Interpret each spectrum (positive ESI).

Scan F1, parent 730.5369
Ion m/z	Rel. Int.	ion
184.073	1000
185.077	54
589.518	331	C38H69O4+ loss of C2H8NO4P
590.518	123
591.527	48
Ion formula C40H77NO8P+; adduct and structure open. Likely class: Glycerophospholipids. Confidence 0.99. Retention time: 808 s.

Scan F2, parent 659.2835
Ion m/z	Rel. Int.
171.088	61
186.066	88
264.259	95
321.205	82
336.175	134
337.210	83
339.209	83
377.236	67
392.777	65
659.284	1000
Formula only (level 4): C32H35FN10O5, [M+H]+. Retention time: 701 s.

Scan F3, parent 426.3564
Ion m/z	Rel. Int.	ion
95.087	40
144.102	191	C7H14NO2+
157.051	55
165.160	50
247.241	43	C18H31+ loss of C7H17NO4
255.158	43	C14H23O4+ loss of C11H25N
265.250	84	C18H33O+ loss of C7H15NO3
367.284	112	C22H39O4+ loss of C3H9N
368.286	102
426.355	1000	precursor
Ion formula C25H48NO4+; adduct and structure open. Likely class: Fatty Acyls. Confidence 1.00. Retention time: 565 s.

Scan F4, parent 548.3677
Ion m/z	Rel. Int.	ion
104.107	302	C5H14NO+
125.000	123	C2H6O4P+
184.072	1000
185.077	124
207.995	68
341.302	107	C21H41O3+
365.305	92	C23H41O3+ loss of C5H14NO4P
366.315	55
531.363	55
548.368	330	precursor
Fragments are those of a lysophosphatidylcholine. Mass fits LPC 20:2, C28H54NO7P, as [M+H]+. The chain is known only by its carbons and double bonds. Retention time: 549 s.

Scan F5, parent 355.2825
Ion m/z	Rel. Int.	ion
95.085	556	C7H11+
119.087	411	C9H11+
121.100	432	C9H13+
123.118	476	C9H15+
135.116	362	C10H15+
147.116	493	C11H15+
149.130	461
161.131	385	C12H17+ loss of C9H22O4
245.223	588	C18H29+ loss of C3H10O4
263.237	1000	C18H31O+ loss of C3H8O3
C21H39O4+; most likely C21H38O4 as [M+H]+. No structure assigned. Likely class: Fatty Acyls. Confidence 0.96. Retention time: 621 s.

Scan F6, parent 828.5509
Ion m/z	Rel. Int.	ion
146.982	195
184.073	1000
185.074	79
643.467	203
644.472	109	C39H67NO4P+ loss of C9H12O4
767.454	152
768.470	73
769.479	50	C45H70O8P+ loss of C3H9N
826.532	213
828.550	93	precursor
[M+H]+ of PC 40:9, C48H78NO8P. Confidence 0.95. Retention time: 758 s.

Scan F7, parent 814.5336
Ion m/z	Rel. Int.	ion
184.073	1000
321.209	172
339.219	403
340.221	124
395.246	274
396.249	93
413.217	83
458.242	637	C26H37NO4P+
459.243	183
629.550	85	C41H73O4+ loss of C6H4NO4P
The ion is best explained as C47H77NO8P+. Retention time: 646 s.

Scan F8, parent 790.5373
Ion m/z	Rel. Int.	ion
184.073	1000
185.076	67
649.518	326	C43H69O4+ loss of C2H8NO4P
650.521	171	C39H73NO4P+ loss of C6H4O4
Ion formula C45H77NO8P+; adduct and structure open. Likely class: Glycerophospholipids. Confidence 1.00. Retention time: 789 s.

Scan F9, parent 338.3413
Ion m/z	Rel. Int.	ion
100.075	633	C5H10NO+
107.087	547	C8H11+
111.081	586
121.100	705	C9H13+
135.116	588	C10H15+
149.132	745	C11H17+ loss of C11H27NO
163.147	504	C12H19+ loss of C10H25NO
303.303	741	C22H39+ loss of H2O + NH3
321.312	594	C22H41O+ loss of NH3
338.338	1000	precursor
Level 3: C22H43NO | [M+H]+ | FA 22:1 amide or isomer. Retention time: 738 s.

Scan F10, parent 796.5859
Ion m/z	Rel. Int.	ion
145.099	65	C11H13+
184.073	1000
185.076	92
267.268	71	C18H35O+
342.301	62	C20H40NO3+
652.533	70
653.544	405
654.545	209
655.563	639	C43H75O4+ loss of C2H8NO4P
656.567	284
Ion formula C45H83NO8P+; adduct and structure open. Likely class: Glycerophospholipids. Confidence 0.96. Retention time: 844 s.

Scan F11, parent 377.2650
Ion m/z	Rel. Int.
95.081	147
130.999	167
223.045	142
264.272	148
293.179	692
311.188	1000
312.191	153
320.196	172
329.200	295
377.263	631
No confident match or formula. Retention time: 636 s.

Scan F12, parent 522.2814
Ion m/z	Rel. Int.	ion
110.078	165
128.014	181
143.121	211
148.003	1000
190.130	205
328.037	159
486.260	626
493.261	219	C25H42NaO6S+ loss of CH3N
504.272	352	C26H43NNaO5S+ loss of H2O
505.272	261
Ion formula C26H45NNaO6S+; adduct and structure open. Likely class: Steroids and steroid derivatives. Confidence 0.95. Retention time: 324 s.
Chance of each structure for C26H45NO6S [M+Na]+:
- Taurodeoxycholic acid, CC(CCC(=O)NCCS(=O)(=O)O)C1CCC2C3CCC4CC(O)CCC4(C)C3CC(O)C12C (11%)
- Taurochenodeoxycholic acid, CC(CCC(=O)NCCS(=O)(=O)O)C1CCC2C3C(O)CC4CC(O)CCC4(C)C3CCC12C (3%)
- not listed (86%)

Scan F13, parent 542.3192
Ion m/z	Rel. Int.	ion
104.106	246	C5H14NO+
124.999	64	C2H6O4P+
184.072	1000
185.075	122
203.951	56
347.431	53
425.170	65
481.234	65
524.305	59
542.322	280	precursor
lysophosphatidylcholine; LPC 20:5; C28H48NO7P; [M+H]+. Retention time: 487 s.

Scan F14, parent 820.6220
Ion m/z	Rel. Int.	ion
184.073	1000
185.076	103
264.263	87
265.253	86	C18H33O+
282.277	100	C18H36NO+
638.607	81	C40H80NO4+ loss of C8H7O3P
639.606	92	C44H79O2+ loss of C4H8NO5P
640.613	101
656.620	92
820.624	127
ether phosphatidylcholine; PC O-40:6; C48H86NO7P; [M+H]+. Retention time: 832 s.

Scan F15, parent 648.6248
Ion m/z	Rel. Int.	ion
250.248	160
252.266	343	C17H34N+
253.263	152
254.281	132	C17H36N+
262.251	246	C18H32N+
263.296	128
264.268	1000	C18H34N+
265.272	284
282.278	259	C18H36NO+
600.610	198	C41H78NO+ loss of CH4O2
Fragments are those of a ceramide. Mass fits Cer 18:1;O2/24:1, C42H81NO3, as [M+H]+. Double-bond positions are not determined. Retention time: 898 s.

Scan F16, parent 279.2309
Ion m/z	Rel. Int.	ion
95.087	964	C7H11+ loss of C11H20O2
105.069	468	C8H9+ loss of C10H22O2
107.086	372	C8H11+ loss of C10H20O2
109.100	1000	C8H13+ loss of C10H18O2
121.099	265	C9H13+ loss of C9H18O2
123.115	573	C9H15+ loss of C9H16O2
135.114	252
137.131	336	C10H17+ loss of C8H14O2
145.098	318
173.131	315
Ion formula C18H31O2+; adduct and structure open. Confidence 0.99. Retention time: 622 s.

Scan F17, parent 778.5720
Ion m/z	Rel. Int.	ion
184.072	851
307.299	206	C21H39O+
385.272	1000
386.277	363
387.287	232	C25H39O3+
392.291	288
466.329	103	C23H49NO6P+
635.541	132
637.554	620	C43H73O3+ loss of C2H8NO4P
638.554	252
Ion formula C45H81NO7P+; adduct and structure open. Likely class: Glycerophospholipids. Confidence 0.98. Retention time: 829 s.

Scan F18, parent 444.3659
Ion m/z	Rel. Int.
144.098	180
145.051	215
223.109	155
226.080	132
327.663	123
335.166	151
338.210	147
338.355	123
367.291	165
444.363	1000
Not annotated. Retention time: 543 s.

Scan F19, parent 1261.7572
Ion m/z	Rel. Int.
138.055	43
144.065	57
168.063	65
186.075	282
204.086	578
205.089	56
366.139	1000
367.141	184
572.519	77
Not annotated. Retention time: 675 s.

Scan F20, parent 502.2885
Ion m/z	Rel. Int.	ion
120.967	98	C2H2O4P+
184.073	106
195.003	113
339.288	354
441.237	206	C21H39NaO6P+ loss of C2H7NO
443.245	147
445.266	123
459.245	1000	C21H41NaO7P+ loss of C2H5N
460.246	142	C20H40NNaO7P+ loss of C3H6
475.223	100
Ion formula C23H46NNaO7P+; adduct and structure open. Likely class: Glycerophospholipids. Confidence 0.99. Retention time: 533 s.

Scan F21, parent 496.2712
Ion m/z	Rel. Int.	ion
126.022	1000	C2H8NO3S+
147.118	354
159.117	291	C12H15+
177.124	290
213.166	338	C13H25S+
335.232	455	C24H31O+ loss of C2H11NO5S
337.249	557	C24H33O+ loss of C2H9NO5S
355.260	429	C24H35O2+ loss of C2H7NO4S
462.263	311
480.274	323
Ion formula C26H42NO6S+; adduct and structure open. Likely class: Steroids and steroid derivatives. Confidence 0.90. Retention time: 314 s.

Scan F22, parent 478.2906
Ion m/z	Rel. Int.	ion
195.002	181
313.272	429	C19H37O3+ loss of C4H8NO4P
314.274	205
337.272	332	C21H37O3+ loss of C2H8NO4P
338.277	105
415.221	148	C21H36O6P+ loss of C2H9NO
416.227	109
433.230	1000	C21H38O7P+ loss of C2H7N
434.232	286
476.271	100
LPE 18:2, C23H44NO7P, [M+H]+; lysophosphatidylethanolamine by its class-specific fragments. Retention time: 515 s.

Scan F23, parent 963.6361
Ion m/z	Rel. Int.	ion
216.062	45
310.309	45	C20H40NO+
341.304	689
342.307	179
421.270	98
464.312	237
465.316	61
482.323	1000
483.326	211
484.328	46
Ion formula C46H97N2O14P2+; adduct and structure open. Confidence 0.95. Retention time: 560 s.

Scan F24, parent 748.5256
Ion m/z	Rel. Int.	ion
184.073	1000
185.077	132
203.179	70	C15H23+
359.256	100	C23H35O3+
361.272	301	C23H37O3+
362.276	90
385.272	191
388.259	57
607.510	49	C41H67O3+ loss of C2H8NO4P
745.559	47
Ion formula C43H75NO7P+; adduct and structure open. Confidence 0.97. Retention time: 789 s.

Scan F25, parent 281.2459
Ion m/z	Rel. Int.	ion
105.070	458	C8H9+ loss of C10H24O2
107.085	561	C8H11+ loss of C10H22O2
109.101	668	C8H13+ loss of C10H20O2
119.086	604	C9H11+ loss of C9H22O2
133.101	890	C10H13+ loss of C8H20O2
147.116	1000	C11H15+ loss of C7H18O2
149.132	414	C11H17+ loss of C7H16O2
161.131	622
163.147	385	C12H19+ loss of C6H14O2
245.224	422	C18H29+ loss of 2 H2O
[M+H]+ of C18H32O2. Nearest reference: FA 18:2; the fit is partial. Class: fatty acid. Retention time: 653 s.

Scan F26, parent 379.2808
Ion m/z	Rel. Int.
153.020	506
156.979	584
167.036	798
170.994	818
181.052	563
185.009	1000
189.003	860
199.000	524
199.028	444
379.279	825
Not annotated. Retention time: 689 s.

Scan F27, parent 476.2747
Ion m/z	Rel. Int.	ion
109.100	160	C8H13+
121.100	156	C9H13+
145.122	160	C8H17O2+
184.063	177
184.087	165
234.006	140
304.257	333
335.256	1000	C21H35O3+ loss of C2H8NO4P
336.258	226
390.693	148
Lipid: LPE 18:3 (C23H42NO7P, [M+H]+). Retention time: 481 s.

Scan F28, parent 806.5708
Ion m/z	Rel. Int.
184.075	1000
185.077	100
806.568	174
C46H81NO8P+; most likely C46H80NO8P as [M+H]+. No structure assigned. Likely class: Glycerophospholipids. Confidence 0.94. Retention time: 785 s.

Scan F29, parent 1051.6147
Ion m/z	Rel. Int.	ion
106.051	165
184.072	202
341.304	1000
342.309	274
354.297	113	C21H40NO3+
421.268	396
508.299	250
524.370	142
526.311	509
527.313	154
Ion formula C48H97N2O18P2+; adduct and structure open. Confidence 0.95. Retention time: 558 s.

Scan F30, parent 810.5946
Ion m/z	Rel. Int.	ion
146.981	206
184.073	1000
185.075	67
625.514	103
627.530	96	C41H71O4+ loss of C5H14NO4P
749.506	80
750.508	55
751.520	79	C43H76O8P+ loss of C3H9N
808.580	146
810.592	171	precursor
C46H85NO8P+; most likely C46H84NO8P as [M+H]+. No structure assigned. Likely class: Glycerophospholipids. Confidence 0.93. Retention time: 764 s.

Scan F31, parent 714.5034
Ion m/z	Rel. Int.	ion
184.073	1000
252.268	60	C17H34N+
264.268	209	C18H34N+
265.270	42
518.489	70	C34H64NO2+ loss of C5H9O6P
536.505	52	C34H66NO3+ loss of C5H7O5P
573.486	264	C37H65O4+ loss of C2H8NO4P
574.489	156	C33H69NO4P+ loss of C6H4O4
575.498	45
Ion formula C39H73NO8P+; adduct and structure open. Confidence 1.00. Retention time: 772 s.

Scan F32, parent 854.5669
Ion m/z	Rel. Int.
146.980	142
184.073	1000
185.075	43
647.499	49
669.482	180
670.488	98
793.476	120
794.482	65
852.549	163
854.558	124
C50H81NO8P+; most likely C50H80NO8P as [M+H]+. No structure assigned. Likely class: Glycerophospholipids. Confidence 0.90. Retention time: 771 s.

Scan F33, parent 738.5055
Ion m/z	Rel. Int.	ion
121.101	73	C9H13+
184.073	727
185.076	87
263.234	87	C18H31O+
304.262	62	C20H34NO+
554.510	63	C34H68NO4+ loss of C7H5O4P
555.520	91
597.486	1000	C39H65O4+ loss of C2H8NO4P
598.490	497
599.491	128
Ion formula C41H73NO8P+; adduct and structure open. Likely class: Glycerophospholipids. Confidence 1.00. Retention time: 757 s.

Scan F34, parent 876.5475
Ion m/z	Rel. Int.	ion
146.980	268	C2H5NaO4P+
184.073	1000
185.079	65
489.238	59
693.483	490
694.482	282
817.479	281	C47H71NaO8P+ loss of C3H9N
818.474	174	C46H70NNaO8P+ loss of C4H10
874.565	61
876.549	354	precursor
Ion formula C50H80NNaO8P+; adduct and structure open. Confidence 0.95. Retention time: 771 s.

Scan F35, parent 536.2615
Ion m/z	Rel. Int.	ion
148.003	1000
393.239	160
411.250	295
412.253	127
484.250	148
502.257	241
518.251	373	C26H41NNaO6S+ loss of H2O
519.255	141
520.262	180
536.259	251	precursor
C26H43NNaO7S+; most likely C26H43NO7S as [M+Na]+. No structure assigned. Likely class: Steroids and steroid derivatives. Confidence 0.94. Retention time: 319 s.
Chance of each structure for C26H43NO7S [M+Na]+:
- CC(CCC(=O)NCCS(=O)(=O)O)C1CCC2C3C(OO)C=C4CC(O)CCC4(C)C3CCC12C (in silico) (7%)
- CC(CCC(=O)NCCS(=O)(=O)O)C1C=CC2C3C(O)C(O)C4CC(O)CCC4(C)C3CCC12C (in silico) (4%)
- CC(CCC(=O)NCCS(=O)(=O)O)C1CCC2C3C(O)C=C4CC(O)CCC4(C)C3CC(O)C12C (in silico) (4%)
- not listed (85%)

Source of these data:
Organism or sample type: Mus musculus
Instrument: maXis
Preparation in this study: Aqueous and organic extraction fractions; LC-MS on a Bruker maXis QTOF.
Extract: aqueous
Data set: Mouse dataset
Accession: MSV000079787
